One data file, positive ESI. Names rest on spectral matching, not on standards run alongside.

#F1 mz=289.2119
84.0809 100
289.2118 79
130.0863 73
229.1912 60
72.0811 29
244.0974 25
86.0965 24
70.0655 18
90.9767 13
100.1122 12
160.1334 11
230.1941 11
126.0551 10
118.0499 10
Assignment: C14H29N2O4+; most likely C14H28N2O4 as [M+H]+. No structure assigned. Class: Carboxylic acids and derivatives. RT = 68 s.
Peak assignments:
  70.0655 = C4H8N+
  72.0811 = C4H10N+
  84.0809 = C5H10N+
  86.0965 = C5H12N+
  100.1122 = C6H14N+
  118.0499 = C4H8NO3+
  126.0551 = C6H8NO2+
  130.0863 = C6H12NO2+
  160.1334 = C8H18NO2+
  229.1912 = C12H25N2O2+ (C2H4O2 lost)
  289.2118 = C14H29N2O4+ precursor

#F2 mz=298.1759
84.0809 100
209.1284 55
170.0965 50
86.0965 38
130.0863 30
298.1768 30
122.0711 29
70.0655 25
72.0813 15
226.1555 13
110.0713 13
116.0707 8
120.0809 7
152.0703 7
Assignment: The ion is C14H24N3O4+. RT = 69 s.
Peak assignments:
  70.0655 = C4H8N+
  72.0813 = C4H10N+
  84.0809 = C5H10N+
  86.0965 = C5H12N+
  110.0713 = C5H8N3+
  116.0707 = C5H10NO2+
  120.0809 = C8H10N+
  122.0711 = C6H8N3+
  130.0863 = C6H12NO2+
  152.0703 = C8H10NO2+
  170.0965 = C12H12N+
  209.1284 = C11H17N2O2+ (C3H7NO2 lost)
  226.1555 = C11H20N3O2+ (C3H4O2 lost)
  298.1768 = C14H24N3O4+ precursor

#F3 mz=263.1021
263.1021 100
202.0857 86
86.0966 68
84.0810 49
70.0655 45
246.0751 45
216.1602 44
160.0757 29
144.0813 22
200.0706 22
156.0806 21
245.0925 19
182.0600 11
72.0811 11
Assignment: C13H15N2O4+; most likely C13H14N2O4 as [M+H]+. No structure assigned. RT = 71 s.
Peak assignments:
  70.0655 = C4H8N+
  72.0811 = C4H10N+
  84.0810 = C5H10N+
  144.0813 = C10H10N+
  156.0806 = C11H10N+
  160.0757 = C10H10NO+
  182.0600 = C12H8NO+ (CH7NO3 lost)
  200.0706 = C12H10NO2+ (CH5NO2 lost)
  202.0857 = C12H12NO2+ (CH3NO2 lost)
  245.0925 = C13H13N2O3+ (H2O lost)
  246.0751 = C13H12NO4+ (NH3 lost)
  263.1021 = C13H15N2O4+ precursor

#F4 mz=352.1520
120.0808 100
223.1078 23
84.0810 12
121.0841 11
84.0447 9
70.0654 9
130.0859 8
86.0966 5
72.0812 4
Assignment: C16H22N3O6+; most likely C16H21N3O6 as [M+H]+. No structure assigned. Class: Carboxylic acids and derivatives. RT = 72 s.
Structure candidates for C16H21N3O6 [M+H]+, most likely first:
  NC(CCC(=O)NC(Cc1ccccc1)C(=O)NCC(=O)O)C(=O)O (in silico) (20%)
  Glu-Phe-Gly, NC(CCC(=O)O)C(=O)NC(Cc1ccccc1)C(=O)NCC(=O)O (4%)
  Gly-Phe-Glu, NCC(=O)NC(Cc1ccccc1)C(=O)NC(CCC(=O)O)C(=O)O (3%)
  something else (73%)
Peak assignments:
  70.0654 = C4H8N+
  72.0812 = C4H10N+
  84.0447 = C4H6NO+
  84.0810 = C5H10N+
  86.0966 = C5H12N+
  120.0808 = C8H10N+
  130.0859 = C6H12NO2+
  223.1078 = C11H15N2O3+

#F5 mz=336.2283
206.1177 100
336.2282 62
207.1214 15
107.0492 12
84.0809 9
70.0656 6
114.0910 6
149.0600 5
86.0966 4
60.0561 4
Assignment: C18H30N3O3+; most likely C18H29N3O3 as [M+H]+. No structure assigned. RT = 79 s.
Peak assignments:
  70.0656 = C4H8N+
  84.0809 = C5H10N+
  86.0966 = C5H12N+
  107.0492 = C7H7O+
  114.0910 = C6H12NO+
  149.0600 = C9H9O2+
  206.1177 = C12H16NO2+
  336.2282 = C18H30N3O3+ precursor

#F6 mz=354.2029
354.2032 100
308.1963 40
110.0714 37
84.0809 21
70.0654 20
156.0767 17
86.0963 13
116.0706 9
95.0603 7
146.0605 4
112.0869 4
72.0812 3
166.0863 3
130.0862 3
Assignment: C17H28N3O5+; most likely C17H27N3O5 as [M+H]+. No structure assigned. RT = 81 s.
Peak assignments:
  70.0654 = C4H8N+
  72.0812 = C4H10N+
  84.0809 = C5H10N+
  86.0963 = C5H12N+
  95.0603 = C5H7N2+
  110.0714 = C5H8N3+
  112.0869 = C5H10N3+
  116.0706 = C5H10NO2+
  130.0862 = C6H12NO2+
  146.0605 = C9H8NO+
  156.0767 = C6H10N3O2+
  166.0863 = C9H12NO2+
  308.1963 = C16H26N3O3+ (CH2O2 lost)
  354.2032 = C17H28N3O5+ precursor

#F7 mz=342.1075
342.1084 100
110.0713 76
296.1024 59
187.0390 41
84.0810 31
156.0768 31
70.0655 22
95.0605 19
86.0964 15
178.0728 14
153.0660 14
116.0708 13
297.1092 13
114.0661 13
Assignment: C17H16N3O5+; most likely C17H15N3O5 as [M+H]+. No structure assigned. RT = 86 s.
Peak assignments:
  70.0655 = C4H8N+
  84.0810 = C5H10N+
  95.0605 = C5H7N2+
  110.0713 = C5H8N3+
  114.0661 = C4H8N3O+
  116.0708 = C5H10NO2+
  153.0660 = C7H9N2O2+
  156.0768 = C6H10N3O2+
  178.0728 = C9H10N2O2+•
  187.0390 = C11H7O3+
  296.1024 = C16H14N3O3+ (CH2O2 lost)
  297.1092 = C16H15N3O3+•
  342.1084 = C17H16N3O5+ precursor

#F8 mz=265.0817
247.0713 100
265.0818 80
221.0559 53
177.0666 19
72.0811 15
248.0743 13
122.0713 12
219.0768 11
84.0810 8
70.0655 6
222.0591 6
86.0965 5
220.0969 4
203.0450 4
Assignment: Ion formula probably C12H13N2O5+. RT = 98 s.
Peak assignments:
  70.0655 = C4H8N+
  177.0666 = C9H9N2O2+ (C3H4O3 lost)
  203.0450 = C10H7N2O3+ (C2H6O2 lost)
  219.0768 = C11H11N2O3+ (CH2O2 lost)
  221.0559 = C10H9N2O4+ (C2H4O lost)
  247.0713 = C12H11N2O4+ (H2O lost)
  265.0818 = C12H13N2O5+ precursor

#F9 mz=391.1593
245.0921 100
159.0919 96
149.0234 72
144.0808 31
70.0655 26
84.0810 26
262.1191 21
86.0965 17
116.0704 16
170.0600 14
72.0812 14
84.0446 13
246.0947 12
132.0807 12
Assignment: C18H23N4O6+; most likely C18H22N4O6 as [M+H]+. No structure assigned. Class: Carboxylic acids and derivatives. RT = 100 s.
Structure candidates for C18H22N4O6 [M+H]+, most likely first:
  NC(CCC(=O)NC(Cc1c[nH]c2ccccc12)C(=O)NCC(=O)O)C(=O)O (in silico) (18%)
  NC(CCC(=O)O)C(=O)NC(Cc1c[nH]c2ccccc12)C(=O)NCC(=O)O (3%)
  something else (79%)
Peak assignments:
  70.0655 = C4H8N+
  72.0812 = C4H10N+
  84.0446 = C4H6NO+
  84.0810 = C5H10N+
  86.0965 = C5H12N+
  116.0704 = C5H10NO2+
  132.0807 = C9H10N+
  144.0808 = C10H10N+
  149.0234 = C8H5O3+
  159.0919 = C10H11N2+
  170.0600 = C11H8NO+
  245.0921 = C13H13N2O3+
  262.1191 = C13H16N3O3+

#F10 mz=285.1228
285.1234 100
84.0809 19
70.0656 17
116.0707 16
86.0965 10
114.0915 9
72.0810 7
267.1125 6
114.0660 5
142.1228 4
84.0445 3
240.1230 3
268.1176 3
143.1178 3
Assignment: Level 4: C16H17N2O3+. RT = 104 s.
Peak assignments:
  70.0656 = C4H8N+
  72.0810 = C4H10N+
  84.0445 = C4H6NO+
  84.0809 = C5H10N+
  114.0915 = C6H12NO+
  116.0707 = C5H10NO2+
  267.1125 = C16H15N2O2+ (H2O lost)
  285.1234 = C16H17N2O3+ precursor

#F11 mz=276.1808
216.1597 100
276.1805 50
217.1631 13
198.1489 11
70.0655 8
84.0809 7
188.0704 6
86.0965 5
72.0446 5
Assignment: C13H26NO5+; most likely C13H25NO5 as [M+H]+. No structure assigned. RT = 109 s.
Peak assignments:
  70.0655 = C4H8N+
  72.0446 = C3H6NO+
  84.0809 = C5H10N+
  86.0965 = C5H12N+
  198.1489 = C11H20NO2+ (C2H6O3 lost)
  216.1597 = C11H22NO3+ (C2H4O2 lost)
  276.1805 = C13H26NO5+ precursor

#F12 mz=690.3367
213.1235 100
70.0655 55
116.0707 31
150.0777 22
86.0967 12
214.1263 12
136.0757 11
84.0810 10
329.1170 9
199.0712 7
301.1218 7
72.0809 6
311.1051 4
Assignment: The ion is C30H52N5O11S+. RT = 126 s.
Peak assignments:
  70.0655 = C4H8N+
  72.0809 = C4H10N+
  84.0810 = C5H10N+
  86.0967 = C5H12N+
  116.0707 = C5H10NO2+
  136.0757 = C8H10NO+
  150.0777 = C6H8N5+
  199.0712 = C8H11N2O4+
  213.1235 = C10H17N2O3+

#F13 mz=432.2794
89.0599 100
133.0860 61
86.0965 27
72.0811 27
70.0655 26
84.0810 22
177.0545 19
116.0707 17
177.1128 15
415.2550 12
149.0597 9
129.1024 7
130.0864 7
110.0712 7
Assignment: The ion is C18H42NO10+. Class: Organooxygen compounds. RT = 129 s.
Peak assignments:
  89.0599 = C4H9O2+
  149.0597 = C9H9O2+
  177.0545 = C10H9O3+
  177.1128 = C8H17O4+
  415.2550 = C18H39O10+ (NH3 lost)

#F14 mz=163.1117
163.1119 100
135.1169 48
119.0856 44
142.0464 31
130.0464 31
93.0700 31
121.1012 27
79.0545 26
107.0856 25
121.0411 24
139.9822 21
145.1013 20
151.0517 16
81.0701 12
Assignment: The ion is C11H15O+. RT = 131 s.
Peak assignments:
  79.0545 = C6H7+ (C5H8O lost)
  81.0701 = C6H9+ (C5H6O lost)
  93.0700 = C7H9+ (C4H6O lost)
  107.0856 = C8H11+ (C3H4O lost)
  119.0856 = C9H11+ (C2H4O lost)
  135.1169 = C10H15+ (CO lost)
  145.1013 = C11H13+ (H2O lost)
  163.1119 = C11H15O+ precursor

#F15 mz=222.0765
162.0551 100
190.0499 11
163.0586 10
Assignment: C11H12NO4+; most likely C11H11NO4 as [M+H]+. No structure assigned. RT = 139 s.
Structure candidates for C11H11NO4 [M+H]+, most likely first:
  Methyl 5-hydroxyoxindole-3-acetate, COC(=O)CC1C(=O)Nc2ccc(O)cc21 (12%)
  something else (88%)
Peak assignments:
  162.0551 = C9H8NO2+ (C2H4O2 lost)
  190.0499 = C10H8NO3+ (CH4O lost)

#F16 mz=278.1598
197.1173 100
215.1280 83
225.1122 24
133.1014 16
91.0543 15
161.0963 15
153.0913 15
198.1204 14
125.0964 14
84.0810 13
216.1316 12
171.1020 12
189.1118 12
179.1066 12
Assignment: C12H24NO6+; most likely C12H20O6 as [M+NH4]+. No structure assigned. RT = 155 s.
Structure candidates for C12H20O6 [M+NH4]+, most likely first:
  O=C(O)CCCCCCCC(=O)CC(O)C(=O)O (in silico) (14%)
  8-[(2S,4S)-2,4-dihydroxy-3-oxooxolan-2-yl]octanoic acid, O=C(O)CCCCCCCC1(O)OCC(O)C1=O (9%)
  something else (77%)
Peak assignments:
  91.0543 = C7H7+
  125.0964 = C8H13O+
  153.0913 = C9H13O2+
  161.0963 = C11H13O+
  171.1020 = C9H15O3+
  179.1066 = C11H15O2+ (CH9NO4 lost)
  189.1118 = C9H17O4+ (C3H7NO2 lost)
  197.1173 = C11H17O3+ (CH7NO3 lost)
  215.1280 = C11H19O4+ (CH5NO2 lost)
  225.1122 = C12H17O4+ (2 H2O + NH3 lost)

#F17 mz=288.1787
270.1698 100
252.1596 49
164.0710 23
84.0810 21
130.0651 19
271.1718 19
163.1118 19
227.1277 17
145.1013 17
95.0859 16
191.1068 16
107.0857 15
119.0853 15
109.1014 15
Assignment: C14H26NO5+; most likely C14H25NO5 as [M+H]+. No structure assigned. RT = 156 s.
Structure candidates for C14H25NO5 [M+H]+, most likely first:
  O=C(O)CCCCCCCC(=O)CCC(=O)NCCO (31%)
  something else (69%)
Peak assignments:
  84.0810 = C5H10N+
  95.0859 = C7H11+
  107.0857 = C8H11+
  109.1014 = C8H13+
  119.0853 = C9H11+
  130.0651 = C9H8N+
  145.1013 = C11H13+
  163.1118 = C11H15O+
  191.1068 = C12H15O2+ (C2H11NO3 lost)
  227.1277 = C12H19O4+ (C2H7NO lost)
  252.1596 = C14H22NO3+ (2 H2O lost)
  270.1698 = C14H24NO4+ (H2O lost)

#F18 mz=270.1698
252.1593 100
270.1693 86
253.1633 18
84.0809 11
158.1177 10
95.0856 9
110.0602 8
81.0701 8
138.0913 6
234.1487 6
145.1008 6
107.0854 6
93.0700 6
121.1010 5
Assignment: The ion is C14H24NO4+. RT = 157 s.
Peak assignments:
  81.0701 = C6H9+
  84.0809 = C5H10N+
  93.0700 = C7H9+
  95.0856 = C7H11+
  107.0854 = C8H11+
  110.0602 = C6H8NO+
  138.0913 = C8H12NO+
  145.1008 = C11H13+
  158.1177 = C8H16NO2+
  234.1487 = C14H20NO2+ (2 H2O lost)
  252.1593 = C14H22NO3+ (H2O lost)
  270.1693 = C14H24NO4+ precursor

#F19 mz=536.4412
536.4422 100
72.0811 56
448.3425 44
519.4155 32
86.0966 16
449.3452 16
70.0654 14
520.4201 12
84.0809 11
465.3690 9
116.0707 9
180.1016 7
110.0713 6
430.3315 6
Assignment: Ion formula probably C31H58N3O4+. RT = 166 s.
Peak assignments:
  70.0654 = C4H8N+
  72.0811 = C4H10N+
  84.0809 = C5H10N+
  86.0966 = C5H12N+
  110.0713 = C5H8N3+
  116.0707 = C5H10NO2+
  180.1016 = C10H14NO2+
  448.3425 = C27H46NO4+ (C4H12N2 lost)
  465.3690 = C27H49N2O4+ (C4H9N lost)
  519.4155 = C31H55N2O4+ (NH3 lost)
  536.4422 = C31H58N3O4+ precursor

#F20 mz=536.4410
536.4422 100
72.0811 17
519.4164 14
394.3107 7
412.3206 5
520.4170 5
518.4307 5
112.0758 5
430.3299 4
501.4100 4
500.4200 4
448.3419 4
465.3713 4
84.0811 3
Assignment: C31H58N3O4+; most likely C31H57N3O4 as [M+H]+. No structure assigned. Class: Steroids and steroid derivatives. RT = 189 s.
Peak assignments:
  72.0811 = C4H10N+
  84.0811 = C5H10N+
  112.0758 = C6H10NO+
  448.3419 = C27H46NO4+ (C4H12N2 lost)
  500.4200 = C31H54N3O2+ (2 H2O lost)
  518.4307 = C31H56N3O3+ (H2O lost)
  519.4164 = C31H55N2O4+ (NH3 lost)
  536.4422 = C31H58N3O4+ precursor

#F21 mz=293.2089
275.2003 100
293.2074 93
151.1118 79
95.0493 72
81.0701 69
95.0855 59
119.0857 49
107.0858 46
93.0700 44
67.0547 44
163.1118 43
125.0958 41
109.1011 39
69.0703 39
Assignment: No confident match or formula. RT = 198 s

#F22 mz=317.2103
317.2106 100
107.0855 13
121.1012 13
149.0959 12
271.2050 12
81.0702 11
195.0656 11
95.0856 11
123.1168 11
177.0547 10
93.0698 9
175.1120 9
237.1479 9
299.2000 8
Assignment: C20H29O3+; most likely C20H28O3 as [M+H]+. No structure assigned. RT = 198 s.
Structure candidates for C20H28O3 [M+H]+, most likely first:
  C=CC1(C)CC2CCC3C(C)(C(=O)O)CCCC3(C)C2=CC1=O (13%)
  7-oxo-13-epi-pimara-8,15-dien-18-oic acid, C=CC1(C)CCC2=C(C1)C(=O)CC1C(C)(C(=O)O)CCCC21C (5%)
  something else (82%)
Peak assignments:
  81.0702 = C6H9+
  93.0698 = C7H9+
  95.0856 = C7H11+
  107.0855 = C8H11+
  123.1168 = C9H15+
  149.0959 = C10H13O+
  175.1120 = C12H15O+
  177.0547 = C10H9O3+
  237.1479 = C14H21O3+ (C6H8 lost)
  271.2050 = C19H27O+ (CH2O2 lost)
  299.2000 = C20H27O2+ (H2O lost)
  317.2106 = C20H29O3+ precursor

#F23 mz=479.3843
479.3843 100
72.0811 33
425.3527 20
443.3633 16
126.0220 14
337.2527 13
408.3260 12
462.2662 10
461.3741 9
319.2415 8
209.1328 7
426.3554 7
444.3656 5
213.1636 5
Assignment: Tentative: Putrescine-CA (C28H50N2O4, [M+H]+), CC(CCC(=O)NCCCCN)C1CCC2C3C(O)CC4CC(O)CCC4(C)C3CC(O)C12C, or a close isomer. RT = 207 s.
Peak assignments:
  72.0811 = C4H10N+
  209.1328 = C16H17+
  213.1636 = C16H21+
  408.3260 = C28H42NO+ (H9NO3 lost)
  425.3527 = C28H45N2O+ (3 H2O lost)
  443.3633 = C28H47N2O2+ (2 H2O lost)
  461.3741 = C28H49N2O3+ (H2O lost)
  479.3843 = C28H51N2O4+ precursor

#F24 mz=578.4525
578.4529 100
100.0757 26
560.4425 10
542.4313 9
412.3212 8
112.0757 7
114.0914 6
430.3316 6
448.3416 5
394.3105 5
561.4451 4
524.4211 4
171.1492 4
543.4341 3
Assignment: C33H60N3O5+; most likely C33H59N3O5 as [M+H]+. No structure assigned. Class: Steroids and steroid derivatives. RT = 208 s.
Structure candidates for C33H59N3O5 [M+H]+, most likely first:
  CC(=O)NCCCCNCCCNC(=O)CCC(C)C1CCC2C3C(O)C(O)C4CC(O)CCC4(C)C3CCC12C (12%)
  N-acetyl-spermidine-CA, CC(=O)NCCCCNCCCNC(=O)CCC(C)C1CCC2C3C(O)CC4CC(O)CCC4(C)C3CC(O)C12C (9%)
  CC(=O)NCCCNCCCCNC(=O)CCC(C)C1CCC2C3C(O)CC4CC(O)CCC4(C)C3CC(O)C12C (in silico) (3%)
  something else (76%)
Peak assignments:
  100.0757 = C5H10NO+
  112.0757 = C6H10NO+
  114.0914 = C6H12NO+
  171.1492 = C9H19N2O+
  430.3316 = C27H44NO3+
  448.3416 = C27H46NO4+
  524.4211 = C33H54N3O2+ (3 H2O lost)
  542.4313 = C33H56N3O3+ (2 H2O lost)
  560.4425 = C33H58N3O4+ (H2O lost)
  578.4529 = C33H60N3O5+ precursor

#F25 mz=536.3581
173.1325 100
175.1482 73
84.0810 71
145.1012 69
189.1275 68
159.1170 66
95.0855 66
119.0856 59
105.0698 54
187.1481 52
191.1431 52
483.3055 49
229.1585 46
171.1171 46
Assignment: The ion is C30H50NO7+. RT = 208 s.
Peak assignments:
  95.0855 = C7H11+
  105.0698 = C8H9+
  119.0856 = C9H11+
  145.1012 = C11H13+
  159.1170 = C12H15+
  171.1171 = C13H15+
  173.1325 = C13H17+
  175.1482 = C13H19+
  187.1481 = C14H19+
  189.1275 = C13H17O+
  191.1431 = C13H19O+
  229.1585 = C16H21O+

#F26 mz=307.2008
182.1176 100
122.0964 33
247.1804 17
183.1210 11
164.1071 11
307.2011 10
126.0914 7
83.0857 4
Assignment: Ion formula probably C17H27N2O3+. RT = 210 s.
Peak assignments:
  83.0857 = C6H11+
  122.0964 = C8H12N+
  126.0914 = C7H12NO+
  164.1071 = C10H14NO+
  182.1176 = C10H16NO2+
  247.1804 = C15H23N2O+ (C2H4O2 lost)
  307.2011 = C17H27N2O3+ precursor

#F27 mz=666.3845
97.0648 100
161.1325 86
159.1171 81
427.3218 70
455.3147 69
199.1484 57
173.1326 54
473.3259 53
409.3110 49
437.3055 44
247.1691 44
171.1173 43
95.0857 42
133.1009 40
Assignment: The ion is C35H56NO11+. RT = 219 s.
Peak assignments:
  95.0857 = C7H11+
  97.0648 = C6H9O+
  159.1171 = C12H15+
  161.1325 = C12H17+
  171.1173 = C13H15+
  173.1326 = C13H17+
  199.1484 = C15H19+
  247.1691 = C16H23O2+
  409.3110 = C28H41O2+
  427.3218 = C28H43O3+
  437.3055 = C29H41O3+
  455.3147 = C29H43O4+
  473.3259 = C29H45O5+

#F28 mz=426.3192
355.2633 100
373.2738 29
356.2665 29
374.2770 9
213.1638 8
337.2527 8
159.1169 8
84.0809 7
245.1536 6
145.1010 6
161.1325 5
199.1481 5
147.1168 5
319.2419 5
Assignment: The ion is C24H44NO5+. Class: Steroids and steroid derivatives. RT = 221 s.
Peak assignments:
  145.1010 = C11H13+
  147.1168 = C11H15+
  159.1169 = C12H15+
  161.1325 = C12H17+
  199.1481 = C15H19+
  213.1638 = C16H21+
  337.2527 = C24H33O+ (H11NO4 lost)
  355.2633 = C24H35O2+ (H9NO3 lost)
  373.2738 = C24H37O3+ (2 H2O + NH3 lost)

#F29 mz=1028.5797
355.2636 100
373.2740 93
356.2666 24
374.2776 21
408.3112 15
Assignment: No confident match or formula. RT = 223 s

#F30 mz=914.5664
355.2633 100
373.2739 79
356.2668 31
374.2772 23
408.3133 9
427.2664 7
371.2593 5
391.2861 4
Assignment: No annotation. RT = 223 s

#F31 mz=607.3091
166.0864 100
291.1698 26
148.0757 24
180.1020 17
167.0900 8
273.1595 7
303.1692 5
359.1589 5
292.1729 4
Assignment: C33H43N4O7+; most likely C33H42N4O7 as [M+H]+. No structure assigned. Class: Tetrapyrroles and derivatives. RT = 229 s.
Peak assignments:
  148.0757 = C9H10NO+
  166.0864 = C9H12NO2+
  180.1020 = C10H14NO2+
  273.1595 = C16H21N2O2+
  291.1698 = C16H23N2O3+
  303.1692 = C17H23N2O3+
  359.1589 = C19H23N2O5+

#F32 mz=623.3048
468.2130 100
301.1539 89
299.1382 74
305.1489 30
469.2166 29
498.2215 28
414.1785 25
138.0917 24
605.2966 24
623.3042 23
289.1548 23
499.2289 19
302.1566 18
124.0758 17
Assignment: C33H43N4O8+; most likely C33H42N4O8 as [M+H]+. No structure assigned. Class: Tetrapyrroles and derivatives. RT = 230 s.
Peak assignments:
  124.0758 = C7H10NO+
  138.0917 = C8H12NO+
  289.1548 = C16H21N2O3+
  299.1382 = C17H19N2O3+
  301.1539 = C17H21N2O3+
  305.1489 = C16H21N2O4+
  414.1785 = C22H26N2O6+•
  468.2130 = C25H30N3O6+
  498.2215 = C26H32N3O7+
  499.2289 = C26H33N3O7+•
  605.2966 = C33H41N4O7+ (H2O lost)
  623.3042 = C33H43N4O8+ precursor

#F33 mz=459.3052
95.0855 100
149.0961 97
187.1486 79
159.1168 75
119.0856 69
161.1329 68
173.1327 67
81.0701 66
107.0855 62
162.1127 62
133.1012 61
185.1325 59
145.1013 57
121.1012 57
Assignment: Ion formula probably C26H44NaO5+. This ion alone may not settle the call. RT = 248 s.
Peak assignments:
  81.0701 = C6H9+
  95.0855 = C7H11+
  107.0855 = C8H11+
  119.0856 = C9H11+
  145.1013 = C11H13+
  149.0961 = C10H13O+
  159.1168 = C12H15+
  161.1329 = C12H17+
  173.1327 = C13H17+
  185.1325 = C14H17+
  187.1486 = C14H19+

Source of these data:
Source: Mus musculus
MS platform: Q Exactive
Study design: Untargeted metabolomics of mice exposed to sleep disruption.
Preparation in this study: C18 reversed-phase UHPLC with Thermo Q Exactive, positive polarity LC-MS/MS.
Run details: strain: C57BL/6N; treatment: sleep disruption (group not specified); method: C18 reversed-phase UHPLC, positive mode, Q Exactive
Project: ONR MouseStudy
